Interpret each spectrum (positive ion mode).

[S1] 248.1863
135.1169 [100] [C10H15+ (C2H11NO4 lost)] | 195.1387 [22] [C12H19O2+ (2 H2O + NH3 lost)] | 93.0700 [15] [C7H9+ (C5H17NO4 lost)] | 202.0863 [14] | 79.0542 [13] [C6H7+ (C6H19NO4 lost)] | 133.1010 [11] [C10H13+ (C2H13NO4 lost)] | 177.1274 [11] [C12H17O+ (H9NO3 lost)] | 213.1487 [10] [C12H21O3+ (H2O + NH3 lost)] | 149.1330 [9] [C11H17+ (CH9NO4 lost)] | 107.0493 [8] [C7H7O+ (C5H19NO3 lost)] | 98.9839 [7] | 107.0856 [7] [C8H11+ (C4H15NO4 lost)] | 67.0544 [6] [C5H7+ (C7H19NO4 lost)] | 86.0965 [6] | 91.0543 [6] [C7H7+ (C5H19NO4 lost)] | 164.0704 [6] | 220.0970 [5] | 57.0701 [4] [C4H9+ (C8H17NO4 lost)] | 190.0502 [4] | 95.0493 [4] [C6H7O+ (C6H19NO3 lost)] | 72.0806 [4] | 187.8120 [4]
What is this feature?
Ion C12H26NO4+, likely [M+NH4]+ of C12H22O4; structure open. Observed at 4.0 min.
Chance of each structure for C12H22O4 [M+NH4]+: Dodecanedioic acid, O=C(O)CCCCCCCCCCC(=O)O (0.13); something else (0.87)

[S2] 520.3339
89.0597 [100] [C4H9O2+] | 133.0860 [65] [C6H13O3+] | 206.1175 [26] [C12H16NO2+] | 107.0491 [23] [C7H7O+] | 177.1121 [23] [C8H17O4+] | 84.0807 [16] | 503.3044 [15] [C22H47O12+ (NH3 lost)] | 70.0652 [15] | 87.0439 [11] [C4H7O2+] | 86.0965 [8] | 120.0806 [7] | 110.0714 [6] | 72.0807 [5] | 221.1385 [5] [C10H21O5+] | 116.0704 [5] | 425.2426 [4] | 149.0595 [4] | 112.1121 [3]
Which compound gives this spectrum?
Composition C22H50NO12+; not identified further. Likely class: Organooxygen compounds. Observed at 4.1 min.

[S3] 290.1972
254.1749 [100] [C14H24NO3+ (2 H2O lost)] | 272.1853 [76] [C14H26NO4+ (H2O lost)] | 62.0602 [52] [C2H8NO+] | 236.1633 [30] [C14H22NO2+ (3 H2O lost)] | 91.0543 [15] [C7H7+ (C7H21NO5 lost)] | 81.0699 [15] [C6H9+] | 67.0543 [14] [C5H7+] | 147.1166 [13] [C11H15+ (C3H13NO5 lost)] | 126.0220 [12] | 119.0855 [11] [C9H11+ (C5H17NO5 lost)] | 69.0700 [11] [C5H9+] | 105.0696 [9] [C8H9+ (C6H19NO5 lost)] | 162.0912 [9] | 244.1533 [7] [C12H22NO4+ (C2H6O lost)] | 157.1006 [7] [C12H13+ (C2H15NO5 lost)] | 107.0854 [7] [C8H11+ (C6H17NO5 lost)] | 95.0858 [7] [C7H11+ (C7H17NO5 lost)] | 131.0865 [7] [C10H11+ (C4H17NO5 lost)] | 55.0545 [7] [C4H7+] | 98.0602 [6] [C5H8NO+ (C9H20O4 lost)] | 245.0063 [6] | 134.0963 [6] [C9H12N+ (C5H16O5 lost)]
Annotation?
Ion C14H28NO5+, likely [M+H]+ of C14H27NO5; structure open. Observed at 4.1 min.

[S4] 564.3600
89.0597 [100] [C4H9O2+] | 133.0859 [65] [C6H13O3+] | 70.0652 [20] | 177.1126 [19] [C8H17O4+] | 84.0806 [13] | 547.3330 [12] [C24H51O13+ (NH3 lost)] | 87.0439 [11] [C4H7O2+] | 86.0962 [8] | 221.1381 [6] [C10H21O5+] | 116.0706 [5] | 120.0805 [4] | 72.0807 [4] | 564.3563 [4] [C24H54NO13+ precursor] | 110.0714 [3]
Which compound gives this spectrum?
Composition C24H54NO13+; not identified further. Observed at 4.2 min.

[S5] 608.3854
89.0597 [100] [C4H9O2+] | 133.0858 [61] [C6H13O3+] | 177.1122 [21] [C8H17O4+] | 84.0808 [17] | 70.0652 [16] | 591.3585 [10] [C26H55O14+ (NH3 lost)] | 86.0964 [9] | 221.1385 [7] [C10H21O5+] | 87.0441 [6] [C4H7O2+] | 120.0807 [6] | 72.0807 [5] | 116.0705 [5] | 213.1240 [4] | 110.0711 [4] | 582.3738 [3] | 427.7137 [3]
Annotation?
Composition C26H58NO14+; not identified further. Observed at 4.3 min.

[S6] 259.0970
139.0390 [100] [C7H7O3+ (C8H8O lost)] | 259.0957 [25] [C15H15O4+ precursor] | 107.0492 [24] [C7H7O+ (C8H8O3 lost)] | 67.0544 [12] [C5H7+ (C10H8O4 lost)] | 153.0547 [10] [C8H9O3+ (C7H6O lost)] | 95.0856 [7] [C7H11+ (C8H4O4 lost)] | 121.1014 [7] | 93.0700 [6] [C7H9+ (C8H6O4 lost)] | 81.0697 [5] [C6H9+ (C9H6O4 lost)] | 86.0965 [5] | 79.0542 [4] | 93.0336 [4] | 177.1639 [4] | 95.0492 [4] | 55.0545 [3] | 105.0700 [3] | 109.1011 [3]
What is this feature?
Composition C15H15O4+; not identified further. Observed at 4.5 min.

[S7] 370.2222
335.1850 [100] [C19H27O5+ (H2O + NH3 lost)] | 271.1688 [32] [C18H23O2+ (CH9NO4 lost)] | 84.0806 [24] | 109.1014 [22] [C8H13+] | 105.0698 [19] [C8H9+] | 81.0700 [16] [C6H9+] | 289.1795 [14] [C18H25O3+ (CH7NO3 lost)] | 119.0858 [14] [C9H11+] | 95.0853 [12] [C7H11+] | 67.0543 [12] [C5H7+] | 307.1903 [12] [C18H27O4+ (CH5NO2 lost)] | 153.0910 [11] [C9H13O2+] | 93.0698 [11] [C7H9+] | 91.0544 [10] [C7H7+] | 137.0962 [9] [C9H13O+] | 317.1745 [8] [C19H25O4+ (2 H2O + NH3 lost)] | 253.1585 [8] [C18H21O+ (CH11NO5 lost)] | 107.0855 [8] [C8H11+] | 70.0652 [7] | 86.0963 [6] | 133.1010 [6] [C10H13+] | 335.2249 [6]
What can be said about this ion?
Best ion formula, uncertain: C19H32NO6+. Observed at 4.5 min.

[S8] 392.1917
235.1324 [100] [C14H19O3+ (C3H11NO6 lost)] | 253.1430 [87] [C14H21O4+ (C3H9NO5 lost)] | 86.0964 [60] | 93.0698 [60] [C7H9+] | 120.0810 [54] | 121.0649 [54] [C8H9O+] | 217.1218 [53] [C14H17O2+ (C3H13NO7 lost)] | 81.0699 [34] [C6H9+] | 147.1165 [33] [C11H15+] | 70.0652 [32] | 189.1269 [30] [C13H17O+] | 105.0696 [30] [C8H9+] | 84.0807 [29] | 109.0648 [27] [C7H9O+] | 107.0855 [26] [C8H11+] | 133.1010 [24] [C10H13+] | 95.0856 [23] [C7H11+] | 207.1387 [23] [C13H19O2+ (C4H11NO7 lost)] | 119.0858 [23] [C9H11+] | 79.0542 [23] [C6H7+] | 199.1116 [22] [C14H15O+ (C3H15NO8 lost)] | 193.1227 [21] [C12H17O2+ (C5H13NO7 lost)]
Annotation?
Composition C17H30NO9+; not identified further. Observed at 4.6 min.

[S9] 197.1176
55.0545 [100] [C4H7+ (C7H10O3 lost)] | 83.0490 [38] [C5H7O+ (C6H10O2 lost)] | 81.0700 [21] [C6H9+ (C5H8O3 lost)] | 137.0960 [20] [C9H13O+ (C2H4O2 lost)] | 97.0647 [18] [C6H9O+ (C5H8O2 lost)] | 197.1167 [16] [C11H17O3+ precursor] | 95.0855 [15] [C7H11+ (C4H6O3 lost)] | 69.0699 [14] [C5H9+ (C6H8O3 lost)] | 67.0542 [14] [C5H7+ (C6H10O3 lost)] | 109.1013 [13] [C8H13+ (C3H4O3 lost)] | 133.1013 [12] [C10H13+ (CH2O2 + H2O lost)] | 85.0645 [11] [C5H9O+ (C6H8O2 lost)] | 105.0698 [10] [C8H9+ (C3H8O3 lost)] | 179.1059 [10] [C11H15O2+ (H2O lost)] | 79.0543 [9] [C6H7+ (C5H10O3 lost)] | 91.0541 [8] [C7H7+ (C4H10O3 lost)] | 95.0494 [7] [C6H7O+ (C5H10O2 lost)] | 85.0285 [7] [C4H5O2+ (C7H12O lost)] | 137.0602 [7] [C8H9O2+ (C3H8O lost)] | 107.0854 [7] [C8H11+ (C3H6O3 lost)] | 151.1117 [7] [C10H15O+ (CH2O2 lost)] | 149.8732 [7]
Which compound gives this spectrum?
Composition C11H17O3+; not identified further. Observed at 4.6 min.

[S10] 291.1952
291.1944 [100] [C18H27O3+ precursor] | 81.0699 [52] [C6H9+] | 273.1843 [50] [C18H25O2+ (H2O lost)] | 109.0650 [38] [C7H9O+ (C11H18O2 lost)] | 79.0541 [36] [C6H7+] | 91.0543 [36] [C7H7+] | 105.0702 [32] [C8H9+ (C10H18O3 lost)] | 67.0543 [32] [C5H7+] | 93.0698 [31] [C7H9+ (C11H18O3 lost)] | 166.0864 [29] | 55.0545 [26] [C4H7+] | 135.0801 [25] [C9H11O+ (C9H16O2 lost)] | 119.0856 [24] [C9H11+ (C9H16O3 lost)] | 131.0856 [24] [C10H11+ (C8H16O3 lost)] | 107.0854 [21] [C8H11+ (C10H16O3 lost)] | 95.0854 [21] [C7H11+ (C11H16O3 lost)] | 145.1011 [21] [C11H13+ (C7H14O3 lost)] | 107.0492 [18] [C7H7O+ (C11H20O2 lost)] | 121.1013 [18] [C9H13+ (C9H14O3 lost)] | 69.0699 [18] [C5H9+] | 95.0491 [17] [C6H7O+ (C12H20O2 lost)] | 133.1013 [16] [C10H13+ (C8H14O3 lost)]
What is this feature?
Composition C18H27O3+; not identified further. Observed at 4.8 min.

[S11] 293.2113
81.0699 [100] [C6H9+] | 275.2003 [80] [C18H27O2+ (H2O lost)] | 293.2104 [73] [C18H29O3+ precursor] | 79.0542 [51] [C6H7+] | 109.0650 [51] [C7H9O+ (C11H20O2 lost)] | 67.0543 [49] [C5H7+] | 91.0541 [44] [C7H7+] | 95.0856 [39] [C7H11+ (C11H18O3 lost)] | 105.0697 [37] [C8H9+ (C10H20O3 lost)] | 93.0699 [36] [C7H9+] | 55.0545 [32] [C4H7+] | 69.0699 [28] [C5H9+] | 119.0856 [26] [C9H11+ (C9H18O3 lost)] | 95.0491 [26] [C6H7O+ (C12H22O2 lost)] | 133.1013 [25] [C10H13+ (C8H16O3 lost)] | 107.0856 [24] [C8H11+ (C10H18O3 lost)] | 109.1012 [22] [C8H13+ (C10H16O3 lost)] | 147.1167 [22] [C11H15+ (C7H14O3 lost)] | 123.0804 [21] [C8H11O+ (C10H18O2 lost)] | 131.0856 [20] [C10H11+ (C8H18O3 lost)] | 81.0335 [20] | 121.1012 [18] [C9H13+ (C9H16O3 lost)]
What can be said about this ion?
FA 18:2;O3, C18H32O5, [M+H-2H2O]+ (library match). The places of the oxygens and of any double bond are not determined. Observed at 4.8 min.

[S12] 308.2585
308.2577 [100] [C19H34NO2+ precursor] | 82.0652 [44] [C5H8N+] | 263.0812 [31] | 81.0699 [30] [C6H9+] | 55.0546 [21] [C4H7+] | 69.0700 [21] [C5H9+] | 93.0700 [20] [C7H9+] | 67.0544 [18] [C5H7+] | 91.0542 [17] [C7H7+] | 206.0843 [17] | 94.0649 [16] [C6H8N+] | 107.0855 [15] [C8H11+] | 112.0759 [13] [C6H10NO+ (C13H24O lost)] | 79.0543 [13] [C6H7+] | 57.0702 [13] [C4H9+] | 95.0854 [11] [C7H11+] | 95.0492 [11] [C6H7O+] | 105.0698 [10] [C8H9+] | 97.1011 [9] [C7H13+] | 109.1008 [9] [C8H13+ (C11H21NO2 lost)] | 80.0493 [9] [C5H6N+] | 134.0963 [8] [C9H12N+ (C10H22O2 lost)]
Identity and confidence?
Composition C19H34NO2+; not identified further. This ion alone may not settle the call. Observed at 4.9 min.

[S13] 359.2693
359.2679 [100] [C22H35N2O2+ precursor] | 72.0808 [65] [C4H10N+] | 79.0542 [60] [C6H7+] | 84.0808 [48] [C5H10N+] | 93.0698 [48] [C7H9+] | 342.2413 [39] [C22H32NO2+ (NH3 lost)] | 67.0543 [36] [C5H7+] | 91.0542 [35] [C7H7+] | 95.0854 [34] [C7H11+] | 81.0699 [33] [C6H9+] | 107.0853 [31] [C8H11+] | 105.0701 [29] [C8H9+] | 69.0698 [25] [C5H9+] | 121.1011 [23] [C9H13+] | 109.1013 [21] [C8H13+] | 131.0852 [20] [C10H11+] | 155.0856 [20] [C12H11+] | 129.0698 [20] [C10H9+] | 117.0699 [19] [C9H9+] | 143.0854 [18] [C11H11+] | 55.0544 [18] [C4H7+] | 145.1012 [17] [C11H13+]
Identity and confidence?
Best ion formula, uncertain: C22H35N2O2+. This ion alone may not settle the call. Observed at 5.3 min.

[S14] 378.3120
378.3119 [100] [C22H40N3O2+ precursor] | 95.0603 [50] [C5H7N2+] | 349.2850 [19] [C21H37N2O2+ (CH3N lost)] | 317.2588 [12] [C20H33N2O+ (C2H7NO lost)] | 329.2587 [11] [C21H33N2O+ (CH7NO lost)] | 361.2864 [11] [C22H37N2O2+ (NH3 lost)] | 67.0544 [10] [C5H7+] | 83.0603 [10] [C4H7N2+] | 93.0700 [9] [C7H9+] | 109.0760 [8] [C6H9N2+] | 81.0699 [8] [C6H9+] | 79.0543 [8] [C6H7+] | 72.0808 [7] [C4H10N+] | 91.0541 [5] [C7H7+] | 360.2719 [5] | 69.0699 [5] [C5H9+] | 84.0808 [5] [C5H10N+] | 107.0602 [5] [C6H7N2+] | 95.0854 [4] [C7H11+] | 105.0699 [4] [C8H9+] | 68.0497 [4] [C4H6N+] | 107.0850 [4] [C8H11+]
What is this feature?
Composition C22H40N3O2+; not identified further. Observed at 5.3 min.

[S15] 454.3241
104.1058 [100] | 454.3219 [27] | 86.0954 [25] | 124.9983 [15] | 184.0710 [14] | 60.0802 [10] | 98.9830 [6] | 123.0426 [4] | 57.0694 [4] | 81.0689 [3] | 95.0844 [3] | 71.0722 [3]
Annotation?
Not annotated. Observed at 7.0 min.

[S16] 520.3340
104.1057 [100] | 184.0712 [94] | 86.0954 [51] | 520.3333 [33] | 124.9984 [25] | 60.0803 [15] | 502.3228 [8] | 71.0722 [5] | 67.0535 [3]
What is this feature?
Not annotated. Observed at 7.3 min.

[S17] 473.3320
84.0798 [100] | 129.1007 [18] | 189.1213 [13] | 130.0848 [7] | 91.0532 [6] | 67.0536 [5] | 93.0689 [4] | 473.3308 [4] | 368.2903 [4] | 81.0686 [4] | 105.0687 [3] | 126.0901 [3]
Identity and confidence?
No confident match or formula. Observed at 7.4 min.

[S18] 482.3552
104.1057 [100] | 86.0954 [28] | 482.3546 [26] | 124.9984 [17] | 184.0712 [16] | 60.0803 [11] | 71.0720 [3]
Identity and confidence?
Not annotated. Observed at 7.6 min.

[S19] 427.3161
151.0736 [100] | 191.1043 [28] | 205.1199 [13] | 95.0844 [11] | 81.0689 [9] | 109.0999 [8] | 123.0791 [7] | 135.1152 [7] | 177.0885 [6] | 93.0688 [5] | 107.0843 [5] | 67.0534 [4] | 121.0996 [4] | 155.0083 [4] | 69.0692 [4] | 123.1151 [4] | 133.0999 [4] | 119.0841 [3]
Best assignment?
No confident match or formula. Observed at 7.7 min.

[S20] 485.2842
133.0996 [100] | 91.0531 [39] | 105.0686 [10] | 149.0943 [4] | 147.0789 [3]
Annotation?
Unassigned. Observed at 8.3 min.

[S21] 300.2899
62.0601 [100] [C2H8NO+] | 300.2903 [18] [C18H38NO2+ precursor] | 57.0701 [15] [C4H9+] | 71.0856 [14] [C5H11+] | 200.2212 [7] | 70.8828 [5] | 181.8037 [5]
Best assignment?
N-acylethanolamine; NAE 16:0; C18H37NO2; [M+H]+. Observed at 8.9 min.

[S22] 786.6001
184.0733 [100] [C5H15NO4P+] | 86.0964 [33] [C5H12N+] | 124.9997 [21] [C2H6O4P+] | 60.0809 [7] [C3H10N+] | 786.5944 [3] [C44H85NO8P+ precursor] | 71.0729 [3]
Which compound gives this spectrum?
phosphatidylcholine; PC 36:2; C44H84NO8P; [M+H]+. Observed at 8.9 min.

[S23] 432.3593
151.0753 [100] [C9H11O2+] | 414.3485 [95] [C26H44N3O+ (H2O lost)] | 150.0675 [25] [C9H10O2+•] | 191.1068 [18] [C12H15O2+] | 105.0699 [14] [C8H9+] | 122.0725 [10] | 123.0805 [9] [C8H11O+] | 95.0854 [6] [C7H11+] | 107.0493 [5] [C7H7O+] | 152.0831 [5] | 67.0543 [3] | 164.0831 [3]
What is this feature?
Formula only (level 4): C26H45N3O2, [M+H]+. Observed at 8.9 min.

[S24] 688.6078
313.2731 [100] [C19H37O3+] | 57.0701 [27] [C4H9+] | 71.0855 [21] [C5H11+] | 95.0854 [21] [C7H11+] | 81.0698 [15] [C6H9+] | 239.2365 [14] [C16H31O+] | 85.1011 [13] [C6H13+] | 83.0854 [10] [C6H11+] | 109.1011 [10] [C8H13+] | 57.0337 [10] [C3H5O+] | 97.1011 [9] [C7H13+] | 331.2835 [7] [C19H39O4+] | 69.0698 [7] [C5H9+] | 67.0543 [7] [C5H7+] | 55.0545 [5] [C4H7+] | 123.1168 [5] [C9H15+] | 75.0439 [4] [C3H7O2+] | 266.2845 [4] [C18H36N+]
Best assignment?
Ion C40H82NO7+, likely [M+NH4]+ of C40H78O7; structure open. Observed at 9.1 min.
Chance of each structure for C40H78O7 [M+NH4]+: CCCCCCCCCCCCCCCCCC(=O)OCC(O)COCC(O)COC(=O)CCCCCCCCCCCCCCC (in silico) (0.06); CCCCCCCCCCCCCCCCCC(=O)OCC(COC(=O)CCCCCCCCCCCCCCC)OCC(O)CO (0.04); CCCCCCCCCCCCCCCCCC(=O)OCC(CO)OC(CO)COC(=O)CCCCCCCCCCCCCCC (0.04); something else (0.86)

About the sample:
Organism or sample type: Mus musculus
Acquired on: Q Exactive
Study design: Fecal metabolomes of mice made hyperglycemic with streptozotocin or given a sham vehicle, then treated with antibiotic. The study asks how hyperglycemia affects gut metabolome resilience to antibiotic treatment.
Method: Q Exactive
Strain: C57BL/6J
Material: feces
Study: Hyperglycemic Gut Antibiotic Resilience
Tags: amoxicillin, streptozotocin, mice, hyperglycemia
